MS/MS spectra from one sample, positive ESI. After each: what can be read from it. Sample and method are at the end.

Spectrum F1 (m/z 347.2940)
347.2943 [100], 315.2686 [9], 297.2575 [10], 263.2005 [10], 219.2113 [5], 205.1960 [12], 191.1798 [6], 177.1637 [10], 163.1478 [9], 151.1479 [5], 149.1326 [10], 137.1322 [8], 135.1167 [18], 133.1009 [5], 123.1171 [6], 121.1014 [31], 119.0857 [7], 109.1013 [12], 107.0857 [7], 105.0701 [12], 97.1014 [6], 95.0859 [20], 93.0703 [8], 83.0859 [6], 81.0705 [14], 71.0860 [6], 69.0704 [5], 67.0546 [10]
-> Level 3: related to FA 22:4, with +CH2 (+14.0157 Da). Formula C23H38O2, [M+H]+. Suggests one more CH2 (methylated form or homolog). The link is tentative. Retention 1564 s.
Annotated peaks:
  81.0705 C6H9+
  83.0859 C6H11+
  93.0703 C7H9+
  95.0859 C7H11+
  97.1014 C7H13+
  105.0701 C8H9+
  107.0857 C8H11+
  109.1013 C8H13+
  119.0857 C9H11+
  121.1014 C9H13+
  123.1171 C9H15+
  133.1009 C10H13+
  135.1167 C10H15+
  137.1322 C10H17+
  149.1326 C11H17+
  151.1479 C11H19+
  163.1478 C12H19+
  177.1637 C13H21+
  191.1798 C14H23+
  205.1960 C15H25+
  219.2113 C16H27+
  263.2005 C17H27O2+ (C6H12 lost)
  297.2575 C22H33+ (CH6O2 lost)
  315.2686 C22H35O+ (CH4O lost)
  347.2943 precursor

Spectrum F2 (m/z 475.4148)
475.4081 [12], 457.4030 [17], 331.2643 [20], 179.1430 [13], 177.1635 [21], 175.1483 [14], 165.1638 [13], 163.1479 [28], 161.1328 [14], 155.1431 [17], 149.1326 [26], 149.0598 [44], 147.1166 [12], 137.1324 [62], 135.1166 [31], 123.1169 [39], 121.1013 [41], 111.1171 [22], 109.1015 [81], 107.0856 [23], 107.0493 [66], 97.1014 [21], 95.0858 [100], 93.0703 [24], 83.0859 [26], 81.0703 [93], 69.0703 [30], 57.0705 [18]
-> Composition C31H55O3+; not identified further. Retention 1570 s.
Annotated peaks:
  57.0705 C4H9+
  69.0703 C5H9+
  81.0703 C6H9+
  83.0859 C6H11+
  93.0703 C7H9+
  95.0858 C7H11+
  97.1014 C7H13+
  107.0493 C7H7O+
  107.0856 C8H11+
  109.1015 C8H13+
  111.1171 C8H15+
  121.1013 C9H13+
  123.1169 C9H15+
  135.1166 C10H15+
  137.1324 C10H17+
  147.1166 C11H15+
  149.0598 C9H9O2+
  149.1326 C11H17+
  155.1431 C10H19O+
  161.1328 C12H17+
  163.1479 C12H19+
  165.1638 C12H21+
  175.1483 C13H19+
  177.1635 C13H21+
  179.1430 C12H19O+
  331.2643 C22H35O2+

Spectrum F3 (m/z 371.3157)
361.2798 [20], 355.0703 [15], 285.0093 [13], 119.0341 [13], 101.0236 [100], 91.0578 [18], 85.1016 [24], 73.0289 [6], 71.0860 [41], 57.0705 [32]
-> Ion C22H43O4+, likely [M+H]+ of C22H42O4; structure open. Class: Fatty Acyls. Retention 1575 s.
Candidates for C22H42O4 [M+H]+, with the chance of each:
  4-octadecoxy-4-oxobutanoic acid, CCCCCCCCCCCCCCCCCCOC(=O)CCC(=O)O, p=0.14
  1-O-ethyl 4-O-hexadecyl butanedioate, CCCCCCCCCCCCCCCCOC(=O)CCC(=O)OCC, p=0.07
  something else, p=0.79
Annotated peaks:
  57.0705 C4H9+
  71.0860 C5H11+
  73.0289 C3H5O2+
  85.1016 C6H13+
  101.0236 C4H5O3+
  119.0341 C4H7O4+

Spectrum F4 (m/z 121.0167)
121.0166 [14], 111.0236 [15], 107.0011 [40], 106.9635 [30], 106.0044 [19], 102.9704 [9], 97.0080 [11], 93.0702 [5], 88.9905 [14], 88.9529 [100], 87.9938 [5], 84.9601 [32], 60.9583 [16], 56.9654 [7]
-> No confident match or formula. Retention 1615 s.

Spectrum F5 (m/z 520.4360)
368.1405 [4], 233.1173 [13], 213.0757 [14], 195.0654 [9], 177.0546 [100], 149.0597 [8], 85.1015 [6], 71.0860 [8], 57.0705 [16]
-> Ion C32H58NO4+, likely [M+NH4]+ of C32H54O4; structure open. Retention 1565 s.
Annotated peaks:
  57.0705 C4H9+
  71.0860 C5H11+
  85.1015 C6H13+
  149.0597 C9H9O2+
  177.0546 C10H9O3+
  195.0654 C10H11O4+
  233.1173 C14H17O3+

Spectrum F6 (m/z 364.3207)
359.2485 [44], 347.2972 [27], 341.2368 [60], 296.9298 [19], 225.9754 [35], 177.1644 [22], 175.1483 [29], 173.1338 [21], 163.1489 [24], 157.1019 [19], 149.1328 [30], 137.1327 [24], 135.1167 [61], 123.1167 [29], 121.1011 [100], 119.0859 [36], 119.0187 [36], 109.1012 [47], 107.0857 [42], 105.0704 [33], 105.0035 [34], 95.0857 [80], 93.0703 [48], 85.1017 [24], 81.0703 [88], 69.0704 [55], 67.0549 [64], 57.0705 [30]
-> Composition C23H42NO2+; not identified further. Retention 1563 s.
Annotated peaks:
  57.0705 C4H9+
  67.0549 C5H7+
  69.0704 C5H9+
  81.0703 C6H9+
  85.1017 C6H13+
  93.0703 C7H9+
  95.0857 C7H11+
  105.0704 C8H9+
  107.0857 C8H11+
  109.1012 C8H13+
  119.0859 C9H11+
  121.1011 C9H13+
  123.1167 C9H15+
  135.1167 C10H15+
  137.1327 C10H17+
  149.1328 C11H17+
  157.1019 C12H13+
  163.1489 C12H19+
  175.1483 C13H19+
  177.1644 C13H21+

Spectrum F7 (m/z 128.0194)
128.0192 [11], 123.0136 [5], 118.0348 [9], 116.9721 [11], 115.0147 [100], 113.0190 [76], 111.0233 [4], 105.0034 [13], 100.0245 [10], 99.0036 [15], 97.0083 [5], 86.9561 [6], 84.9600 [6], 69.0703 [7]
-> Unknown. Retention 1581 s.

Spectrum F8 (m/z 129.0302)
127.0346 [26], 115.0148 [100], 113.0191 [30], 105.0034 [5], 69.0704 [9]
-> Unknown. Retention 1553 s.

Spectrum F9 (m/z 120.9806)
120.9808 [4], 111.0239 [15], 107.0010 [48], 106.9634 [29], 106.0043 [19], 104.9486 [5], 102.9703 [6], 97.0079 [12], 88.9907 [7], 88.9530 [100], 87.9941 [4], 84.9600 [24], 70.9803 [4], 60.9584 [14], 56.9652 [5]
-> Unassigned. Retention 1578 s.

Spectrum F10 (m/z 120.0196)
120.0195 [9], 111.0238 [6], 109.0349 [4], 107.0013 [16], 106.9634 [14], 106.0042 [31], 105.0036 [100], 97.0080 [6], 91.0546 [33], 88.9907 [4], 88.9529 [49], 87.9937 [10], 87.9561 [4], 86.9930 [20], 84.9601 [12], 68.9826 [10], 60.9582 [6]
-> Not annotated. Retention 1545 s.

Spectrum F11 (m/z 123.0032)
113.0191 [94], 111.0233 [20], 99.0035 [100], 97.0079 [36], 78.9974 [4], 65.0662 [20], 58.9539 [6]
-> No confident match or formula. Retention 1602 s.

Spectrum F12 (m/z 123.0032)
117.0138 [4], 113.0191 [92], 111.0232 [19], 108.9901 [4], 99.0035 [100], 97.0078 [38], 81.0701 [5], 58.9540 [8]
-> Not annotated. Retention 1617 s.

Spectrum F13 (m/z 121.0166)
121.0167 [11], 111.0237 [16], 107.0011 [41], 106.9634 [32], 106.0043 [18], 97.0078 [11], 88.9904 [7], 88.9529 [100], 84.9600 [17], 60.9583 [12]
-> Unassigned. Retention 1608 s.

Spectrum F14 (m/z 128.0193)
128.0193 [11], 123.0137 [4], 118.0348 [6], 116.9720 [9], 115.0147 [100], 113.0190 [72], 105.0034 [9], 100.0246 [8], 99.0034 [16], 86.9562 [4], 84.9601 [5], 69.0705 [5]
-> No confident match or formula. Retention 1596 s.

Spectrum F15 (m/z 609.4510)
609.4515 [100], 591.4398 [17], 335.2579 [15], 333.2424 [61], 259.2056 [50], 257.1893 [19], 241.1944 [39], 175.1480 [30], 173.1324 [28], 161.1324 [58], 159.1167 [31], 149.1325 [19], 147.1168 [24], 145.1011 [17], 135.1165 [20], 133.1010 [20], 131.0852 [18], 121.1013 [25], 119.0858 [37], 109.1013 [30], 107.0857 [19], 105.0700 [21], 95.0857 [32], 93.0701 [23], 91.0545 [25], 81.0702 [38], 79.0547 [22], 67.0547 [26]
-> Ion formula probably C39H61O5+. Retention 1563 s.
Annotated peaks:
  67.0547 C5H7+
  79.0547 C6H7+
  81.0702 C6H9+
  91.0545 C7H7+
  93.0701 C7H9+
  95.0857 C7H11+
  105.0700 C8H9+
  107.0857 C8H11+
  109.1013 C8H13+
  119.0858 C9H11+
  121.1013 C9H13+
  131.0852 C10H11+
  133.1010 C10H13+
  135.1165 C10H15+
  145.1011 C11H13+
  147.1168 C11H15+
  149.1325 C11H17+
  159.1167 C12H15+
  161.1324 C12H17+
  173.1324 C13H17+
  175.1480 C13H19+
  259.2056 C18H27O+
  333.2424 C21H33O3+
  335.2579 C21H35O3+
  591.4398 C39H59O4+ (H2O lost)
  609.4515 precursor

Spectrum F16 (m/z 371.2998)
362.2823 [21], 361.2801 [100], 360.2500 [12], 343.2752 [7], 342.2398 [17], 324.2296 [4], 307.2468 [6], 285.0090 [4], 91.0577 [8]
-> Unassigned. Retention 1546 s.

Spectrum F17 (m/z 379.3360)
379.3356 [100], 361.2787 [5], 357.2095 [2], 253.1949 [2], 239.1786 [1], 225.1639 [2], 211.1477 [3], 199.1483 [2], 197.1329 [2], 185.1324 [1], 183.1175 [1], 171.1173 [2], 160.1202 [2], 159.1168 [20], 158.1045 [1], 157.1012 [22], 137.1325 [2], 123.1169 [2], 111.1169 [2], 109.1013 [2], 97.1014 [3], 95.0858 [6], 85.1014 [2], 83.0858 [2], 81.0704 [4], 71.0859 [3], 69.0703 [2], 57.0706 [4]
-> Composition C28H43+; not identified further. Retention 1540 s.
Candidates, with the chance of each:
  Cc1c2c(cc3c1CCC1(C)C3CCC1C(C)CCC(C)C(C)C)CC(O)CC2 as [M+H-H2O]+, p=0.11
  CC(C)C(C)CCC(C)C1CCC2C3=C(CCC21C)C1(C)CCC(O)CC1=CC3O as [M+H-2H2O]+ (in silico), p=0.05
  something else, p=0.84
Annotated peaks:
  57.0706 C4H9+
  69.0703 C5H9+
  71.0859 C5H11+
  81.0704 C6H9+
  83.0858 C6H11+
  85.1014 C6H13+
  95.0858 C7H11+
  97.1014 C7H13+
  109.1013 C8H13+
  111.1169 C8H15+
  123.1169 C9H15+
  137.1325 C10H17+
  157.1012 C12H13+
  159.1168 C12H15+
  171.1173 C13H15+
  183.1175 C14H15+
  185.1324 C14H17+
  197.1329 C15H17+
  199.1483 C15H19+
  211.1477 C16H19+
  225.1639 C17H21+
  253.1949 C19H25+
  379.3356 precursor

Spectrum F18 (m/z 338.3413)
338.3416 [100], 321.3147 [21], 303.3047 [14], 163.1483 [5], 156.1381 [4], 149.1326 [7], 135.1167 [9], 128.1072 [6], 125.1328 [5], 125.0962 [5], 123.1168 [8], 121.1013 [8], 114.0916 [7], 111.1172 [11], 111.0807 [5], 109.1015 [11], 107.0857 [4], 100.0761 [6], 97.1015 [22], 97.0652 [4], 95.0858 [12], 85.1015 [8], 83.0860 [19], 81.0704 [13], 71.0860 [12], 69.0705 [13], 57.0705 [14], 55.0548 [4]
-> Ion C22H44NO+, likely [M+H]+ of C22H43NO; structure open. Class: Fatty Acyls. Retention 1568 s.
Annotated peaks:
  55.0548 C4H7+
  57.0705 C4H9+
  69.0705 C5H9+
  71.0860 C5H11+
  81.0704 C6H9+
  83.0860 C6H11+
  85.1015 C6H13+
  95.0858 C7H11+
  97.0652 C6H9O+
  97.1015 C7H13+
  100.0761 C5H10NO+
  107.0857 C8H11+
  109.1015 C8H13+
  111.0807 C7H11O+
  111.1172 C8H15+
  114.0916 C6H12NO+
  121.1013 C9H13+
  123.1168 C9H15+
  125.0962 C8H13O+
  125.1328 C9H17+
  128.1072 C7H14NO+
  135.1167 C10H15+
  149.1326 C11H17+
  156.1381 C9H18NO+
  163.1483 C12H19+
  303.3047 C22H39+ (H2O + NH3 lost)
  321.3147 C22H41O+ (NH3 lost)
  338.3416 precursor

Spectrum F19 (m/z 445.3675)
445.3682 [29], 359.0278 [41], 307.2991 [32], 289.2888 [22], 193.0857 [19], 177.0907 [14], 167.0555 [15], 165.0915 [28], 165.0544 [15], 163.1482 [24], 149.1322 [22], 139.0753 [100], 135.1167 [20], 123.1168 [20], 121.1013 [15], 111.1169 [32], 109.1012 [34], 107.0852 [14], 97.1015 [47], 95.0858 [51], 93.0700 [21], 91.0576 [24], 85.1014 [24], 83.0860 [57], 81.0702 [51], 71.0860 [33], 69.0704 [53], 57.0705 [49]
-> Composition C29H49O3+; not identified further. Retention 1614 s.
Annotated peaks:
  57.0705 C4H9+
  69.0704 C5H9+
  71.0860 C5H11+
  81.0702 C6H9+
  83.0860 C6H11+
  85.1014 C6H13+
  93.0700 C7H9+
  95.0858 C7H11+
  97.1015 C7H13+
  107.0852 C8H11+
  109.1012 C8H13+
  111.1169 C8H15+
  121.1013 C9H13+
  123.1168 C9H15+
  135.1167 C10H15+
  139.0753 C8H11O2+
  149.1322 C11H17+
  163.1482 C12H19+
  165.0544 C9H9O3+
  165.0915 C10H13O2+
  177.0907 C11H13O2+
  193.0857 C11H13O3+
  289.2888 C21H37+
  307.2991 C21H39O+
  445.3682 precursor

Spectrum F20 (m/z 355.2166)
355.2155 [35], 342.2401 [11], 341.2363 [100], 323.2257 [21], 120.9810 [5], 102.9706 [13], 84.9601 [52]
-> Unassigned. Retention 1540 s.

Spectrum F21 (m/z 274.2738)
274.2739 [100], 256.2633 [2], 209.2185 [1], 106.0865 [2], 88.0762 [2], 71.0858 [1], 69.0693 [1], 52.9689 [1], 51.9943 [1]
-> Composition C16H36NO2+; not identified further. Class: Fatty Acyls. Retention 1608 s.
Annotated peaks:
  69.0693 C5H9+
  71.0858 C5H11+
  256.2633 C16H34NO+ (H2O lost)
  274.2739 precursor

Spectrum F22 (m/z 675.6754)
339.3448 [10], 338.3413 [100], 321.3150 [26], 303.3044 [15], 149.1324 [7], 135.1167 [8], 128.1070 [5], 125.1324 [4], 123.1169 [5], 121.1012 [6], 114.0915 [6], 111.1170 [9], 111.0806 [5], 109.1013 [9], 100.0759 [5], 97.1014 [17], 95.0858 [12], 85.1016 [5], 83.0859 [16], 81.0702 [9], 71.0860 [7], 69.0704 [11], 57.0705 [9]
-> Composition C44H87N2O2+; not identified further. Class: Fatty Acyls. Retention 1550 s.
Annotated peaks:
  57.0705 C4H9+
  69.0704 C5H9+
  71.0860 C5H11+
  81.0702 C6H9+
  83.0859 C6H11+
  85.1016 C6H13+
  95.0858 C7H11+
  97.1014 C7H13+
  100.0759 C5H10NO+
  109.1013 C8H13+
  111.0806 C7H11O+
  111.1170 C8H15+
  114.0915 C6H12NO+
  121.1012 C9H13+
  123.1169 C9H15+
  125.1324 C9H17+
  128.1070 C7H14NO+
  135.1167 C10H15+
  149.1324 C11H17+
  303.3044 C22H39+
  321.3150 C22H41O+
  338.3413 C22H44NO+

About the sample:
Species: Pavona decussata
Mass spectrometer: ThermoTM Q-ExactiveTM mass spectrometer
Preparation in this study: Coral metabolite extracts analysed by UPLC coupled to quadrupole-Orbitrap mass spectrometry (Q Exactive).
Material: coral
Title: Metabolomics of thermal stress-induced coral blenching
